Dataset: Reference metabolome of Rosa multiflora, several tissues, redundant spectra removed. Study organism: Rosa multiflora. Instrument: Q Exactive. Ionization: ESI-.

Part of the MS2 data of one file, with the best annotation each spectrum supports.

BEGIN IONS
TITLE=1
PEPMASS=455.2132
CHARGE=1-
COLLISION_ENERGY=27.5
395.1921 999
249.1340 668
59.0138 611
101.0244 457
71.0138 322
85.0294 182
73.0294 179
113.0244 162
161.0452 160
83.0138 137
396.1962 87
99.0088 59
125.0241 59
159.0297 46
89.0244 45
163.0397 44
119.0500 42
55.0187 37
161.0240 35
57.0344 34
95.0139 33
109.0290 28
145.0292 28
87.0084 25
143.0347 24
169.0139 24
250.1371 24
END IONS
Ion formula C19H35O12-; adduct and structure open. Class: Fatty Acyls. Confidence 0.99.
Fragment ions: 59.0138 = C2H3O2-; 71.0138 = C3H3O2-; 73.0294 = C3H5O2-; 83.0138 = C4H3O2-; 85.0294 = C4H5O2-; 89.0244 = C3H5O3-; 99.0088 = C4H3O3-; 101.0244 = C4H5O3-; 113.0244 = C5H5O3-; 119.0500 = C8H7O-; 125.0241 = C6H5O3-; 159.0297 = C6H7O5-; 161.0452 = C6H9O5-; 163.0397 = C9H7O3-; 249.1340 = C11H21O6-; 395.1921 = C17H31O10-

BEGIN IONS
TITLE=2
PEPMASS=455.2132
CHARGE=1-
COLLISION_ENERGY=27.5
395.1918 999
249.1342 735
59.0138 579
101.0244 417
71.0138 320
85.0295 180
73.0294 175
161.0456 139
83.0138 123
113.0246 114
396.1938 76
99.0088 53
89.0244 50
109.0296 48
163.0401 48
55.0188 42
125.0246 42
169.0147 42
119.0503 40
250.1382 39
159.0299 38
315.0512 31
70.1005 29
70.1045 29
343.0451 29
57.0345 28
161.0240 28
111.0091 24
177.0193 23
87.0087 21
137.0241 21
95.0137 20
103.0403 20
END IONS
Ion formula C19H35O12-; adduct and structure open. Class: Fatty Acyls. Confidence 0.99.
Fragment ions: 55.0188 = C3H3O-; 59.0138 = C2H3O2-; 71.0138 = C3H3O2-; 73.0294 = C3H5O2-; 83.0138 = C4H3O2-; 85.0295 = C4H5O2-; 89.0244 = C3H5O3-; 99.0088 = C4H3O3-; 101.0244 = C4H5O3-; 109.0296 = C6H5O2-; 113.0246 = C5H5O3-; 119.0503 = C8H7O-; 125.0246 = C6H5O3-; 161.0456 = C6H9O5-; 163.0401 = C9H7O3-; 169.0147 = C7H5O5-; 249.1342 = C11H21O6-; 395.1918 = C17H31O10-

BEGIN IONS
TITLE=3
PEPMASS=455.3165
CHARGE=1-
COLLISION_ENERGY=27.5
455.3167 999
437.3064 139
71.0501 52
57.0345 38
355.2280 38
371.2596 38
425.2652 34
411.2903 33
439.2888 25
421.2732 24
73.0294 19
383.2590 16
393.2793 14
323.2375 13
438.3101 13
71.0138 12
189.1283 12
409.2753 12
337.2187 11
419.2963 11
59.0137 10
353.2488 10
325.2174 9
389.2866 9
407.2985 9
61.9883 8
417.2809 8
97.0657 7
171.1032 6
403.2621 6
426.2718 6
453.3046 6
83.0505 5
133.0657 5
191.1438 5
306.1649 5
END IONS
Ion formula C29H43O4-; adduct and structure open. Confidence 0.99.
Fragment ions: 57.0345 = C3H5O-; 59.0137 = C2H3O2-; 71.0138 = C3H3O2-; 71.0501 = C4H7O-; 73.0294 = C3H5O2-; 97.0657 = C6H9O-; 171.1032 = C9H15O3-; 189.1283 = C13H17O-; 323.2375 = C23H31O-; 325.2174 = C22H29O2-; 337.2187 = C23H29O2-; 353.2488 = C24H33O2-; 355.2280 = C23H31O3-; 371.2596 = C24H35O3-; 383.2590 = C25H35O3-; 389.2866 = C28H37O-; 393.2793 = C27H37O2-; 409.2753 = C27H37O3-; 411.2903 = C27H39O3-; 419.2963 = C29H39O2-; 437.3064 = C29H41O3-; 455.3167 = C29H43O4- precursor

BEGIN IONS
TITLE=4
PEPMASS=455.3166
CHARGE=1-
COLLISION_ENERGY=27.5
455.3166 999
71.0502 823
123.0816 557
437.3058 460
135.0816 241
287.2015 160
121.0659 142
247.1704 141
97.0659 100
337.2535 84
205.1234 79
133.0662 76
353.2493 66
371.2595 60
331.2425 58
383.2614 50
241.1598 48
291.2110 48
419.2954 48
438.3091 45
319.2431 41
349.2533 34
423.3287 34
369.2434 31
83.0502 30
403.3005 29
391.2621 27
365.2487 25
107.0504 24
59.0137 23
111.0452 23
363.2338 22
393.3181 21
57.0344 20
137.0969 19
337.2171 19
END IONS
Ion formula C29H43O4-; adduct and structure open. Confidence 0.98.
Fragment ions: 71.0502 = C4H7O-; 97.0659 = C6H9O-; 121.0659 = C8H9O-; 123.0816 = C8H11O-; 133.0662 = C9H9O-; 135.0816 = C9H11O-; 205.1234 = C13H17O2-; 241.1598 = C17H21O-; 247.1704 = C16H23O2-; 287.2015 = C19H27O2-; 319.2431 = C24H31-; 337.2535 = C24H33O-; 349.2533 = C25H33O-; 353.2493 = C24H33O2-; 371.2595 = C24H35O3-; 419.2954 = C29H39O2-; 437.3058 = C29H41O3-; 455.3166 = C29H43O4- precursor

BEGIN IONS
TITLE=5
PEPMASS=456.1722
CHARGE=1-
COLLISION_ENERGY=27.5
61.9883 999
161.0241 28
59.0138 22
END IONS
Precursor ion composition C17H30NO13-; no structure assigned.

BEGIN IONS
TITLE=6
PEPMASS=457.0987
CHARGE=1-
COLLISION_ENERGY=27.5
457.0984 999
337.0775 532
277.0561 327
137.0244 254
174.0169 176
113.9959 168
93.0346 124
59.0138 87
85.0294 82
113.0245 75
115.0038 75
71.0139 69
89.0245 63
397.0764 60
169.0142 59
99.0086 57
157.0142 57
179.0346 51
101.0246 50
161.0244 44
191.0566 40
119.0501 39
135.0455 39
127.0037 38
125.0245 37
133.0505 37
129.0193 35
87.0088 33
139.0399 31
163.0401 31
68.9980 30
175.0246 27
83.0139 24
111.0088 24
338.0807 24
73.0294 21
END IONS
Ion formula C19H21O13-; adduct and structure open. Confidence 0.99.
Fragment ions: 59.0138 = C2H3O2-; 68.9980 = C3HO2-; 71.0139 = C3H3O2-; 83.0139 = C4H3O2-; 85.0294 = C4H5O2-; 87.0088 = C3H3O3-; 89.0245 = C3H5O3-; 93.0346 = C6H5O-; 99.0086 = C4H3O3-; 101.0246 = C4H5O3-; 111.0088 = C5H3O3-; 113.0245 = C5H5O3-; 113.9959 = C4H2O4-•; 115.0038 = C4H3O4-; 119.0501 = C8H7O-; 125.0245 = C6H5O3-; 127.0037 = C5H3O4-; 129.0193 = C5H5O4-; 133.0505 = C5H9O4-; 135.0455 = C8H7O2-; 137.0244 = C7H5O3-; 139.0399 = C7H7O3-; 157.0142 = C6H5O5-; 161.0244 = C9H5O3-; 163.0401 = C9H7O3-; 169.0142 = C7H5O5-; 174.0169 = C6H6O6-•; 175.0246 = C6H7O6-; 179.0346 = C9H7O4-; 191.0566 = C7H11O6-; 277.0561 = C10H13O9-; 337.0775 = C12H17O11-; 457.0984 = C19H21O13- precursor

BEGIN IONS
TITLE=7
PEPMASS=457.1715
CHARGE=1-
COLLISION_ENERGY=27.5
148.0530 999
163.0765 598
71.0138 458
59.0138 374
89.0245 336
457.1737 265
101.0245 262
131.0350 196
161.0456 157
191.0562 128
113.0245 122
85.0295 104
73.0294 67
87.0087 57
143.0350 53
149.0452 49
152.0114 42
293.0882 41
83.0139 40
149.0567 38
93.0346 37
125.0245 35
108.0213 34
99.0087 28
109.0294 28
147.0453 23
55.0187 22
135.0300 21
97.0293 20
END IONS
C21H29O11-; most likely C21H30O11 as [M-H]-. No structure assigned. Confidence 0.98.
Possible structures for C21H30O11 [M-H]- (probability): C=CCc1ccc(OC2OC(CO)C(O)C(O)C2OC2OCC(O)(CO)C2O)c(OC)c1 (in silico) 16%; 2-Methoxy-4-allylphenyl 6-O-apio-furanosyl-glucopyranoside, C=CCc1ccc(OC2OC(COC3OCC(O)(CO)C3O)C(O)C(O)C2O)c(OC)c1 12%; other 72%
Fragment ions: 59.0138 = C2H3O2-; 71.0138 = C3H3O2-; 73.0294 = C3H5O2-; 83.0139 = C4H3O2-; 85.0295 = C4H5O2-; 87.0087 = C3H3O3-; 89.0245 = C3H5O3-; 101.0245 = C4H5O3-; 113.0245 = C5H5O3-; 131.0350 = C5H7O4-; 143.0350 = C6H7O4-; 148.0530 = C9H8O2-•; 149.0452 = C5H9O5-; 161.0456 = C6H9O5-; 163.0765 = C10H11O2-; 191.0562 = C7H11O6-; 293.0882 = C11H17O9-; 457.1737 = C21H29O11- precursor

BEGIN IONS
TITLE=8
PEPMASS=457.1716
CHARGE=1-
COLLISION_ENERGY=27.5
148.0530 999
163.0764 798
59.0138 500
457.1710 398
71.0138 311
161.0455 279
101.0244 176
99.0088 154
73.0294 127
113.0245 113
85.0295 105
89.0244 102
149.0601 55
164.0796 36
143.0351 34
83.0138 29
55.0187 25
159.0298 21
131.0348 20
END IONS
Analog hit: a known compound | CC(CCc1ccc(O)cc1)OC1OC(COC2OCC(O)(CO)C2O)C(O)C(O)C1O | [M-H]- | delta -2.0157 | -H2. So [M-H]- of C21H30O11. The formula is firmer than the structure.
Fragment ions: 55.0187 = C3H3O-; 59.0138 = C2H3O2-; 71.0138 = C3H3O2-; 73.0294 = C3H5O2-; 83.0138 = C4H3O2-; 85.0295 = C4H5O2-; 89.0244 = C3H5O3-; 99.0088 = C4H3O3-; 101.0244 = C4H5O3-; 113.0245 = C5H5O3-; 131.0348 = C5H7O4-; 143.0351 = C6H7O4-; 159.0298 = C6H7O5-; 161.0455 = C6H9O5-; 163.0764 = C10H11O2-; 457.1710 = C21H29O11- precursor

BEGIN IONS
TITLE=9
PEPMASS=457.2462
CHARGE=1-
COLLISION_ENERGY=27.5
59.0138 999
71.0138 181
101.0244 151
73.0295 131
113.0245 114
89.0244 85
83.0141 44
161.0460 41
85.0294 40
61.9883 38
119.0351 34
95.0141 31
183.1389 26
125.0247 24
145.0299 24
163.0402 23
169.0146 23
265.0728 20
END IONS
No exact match. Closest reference: a known compound, CC1=CC2C(CC1OC1OC(CO)C(O)C(O)C1O)C(C)CC(=O)C2C(C)C ([M+HCOO]- 443.2287), shifted by +14.0157 (+CH2). Ion C23H37O9-, neutral C22H36O7. Suggests one more CH2 (methylated form or homolog). Treat the relationship as a lead only.
Fragment ions: 59.0138 = C2H3O2-; 71.0138 = C3H3O2-; 73.0295 = C3H5O2-; 85.0294 = C4H5O2-; 89.0244 = C3H5O3-; 101.0244 = C4H5O3-; 113.0245 = C5H5O3-; 161.0460 = C6H9O5-

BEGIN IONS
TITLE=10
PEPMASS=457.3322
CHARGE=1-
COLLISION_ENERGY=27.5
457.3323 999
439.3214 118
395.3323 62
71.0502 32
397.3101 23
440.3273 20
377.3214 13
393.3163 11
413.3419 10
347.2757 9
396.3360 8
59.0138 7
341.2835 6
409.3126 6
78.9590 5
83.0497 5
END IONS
Ion formula C29H45O4-; adduct and structure open. Confidence 0.99.
Fragment ions: 59.0138 = C2H3O2-; 71.0502 = C4H7O-; 83.0497 = C5H7O-; 347.2757 = C26H35-; 377.3214 = C28H41-; 393.3163 = C28H41O-; 395.3323 = C28H43O-; 409.3126 = C28H41O2-; 413.3419 = C28H45O2-; 439.3214 = C29H43O3-; 457.3323 = C29H45O4- precursor

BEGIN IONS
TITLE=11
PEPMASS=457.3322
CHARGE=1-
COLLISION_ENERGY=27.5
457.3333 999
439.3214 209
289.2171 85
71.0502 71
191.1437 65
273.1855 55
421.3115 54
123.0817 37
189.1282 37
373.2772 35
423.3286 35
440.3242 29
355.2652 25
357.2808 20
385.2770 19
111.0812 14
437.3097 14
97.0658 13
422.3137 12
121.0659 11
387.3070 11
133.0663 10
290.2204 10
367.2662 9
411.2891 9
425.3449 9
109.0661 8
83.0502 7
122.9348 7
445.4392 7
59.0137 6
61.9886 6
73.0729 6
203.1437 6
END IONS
C29H45O4-; most likely C29H46O4 as [M-H]-. No structure assigned. Confidence 0.98.
Fragment ions: 71.0502 = C4H7O-; 97.0658 = C6H9O-; 111.0812 = C7H11O-; 121.0659 = C8H9O-; 123.0817 = C8H11O-; 133.0663 = C9H9O-; 189.1282 = C13H17O-; 191.1437 = C13H19O-; 273.1855 = C18H25O2-; 289.2171 = C19H29O2-; 355.2652 = C24H35O2-; 357.2808 = C24H37O2-; 421.3115 = C29H41O2-; 439.3214 = C29H43O3-; 457.3333 = C29H45O4- precursor

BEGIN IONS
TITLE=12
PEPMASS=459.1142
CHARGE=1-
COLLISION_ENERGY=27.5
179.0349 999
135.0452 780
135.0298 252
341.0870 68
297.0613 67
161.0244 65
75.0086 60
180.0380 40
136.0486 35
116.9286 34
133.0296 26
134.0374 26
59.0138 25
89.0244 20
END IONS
C19H23O13-; most likely C19H24O13 as [M-H]-. No structure assigned. Confidence 0.99.
Fragment ions: 75.0086 = C2H3O3-; 135.0298 = C4H7O5-; 135.0452 = C8H7O2-; 161.0244 = C9H5O3-; 179.0349 = C9H7O4-; 297.0613 = C13H13O8-
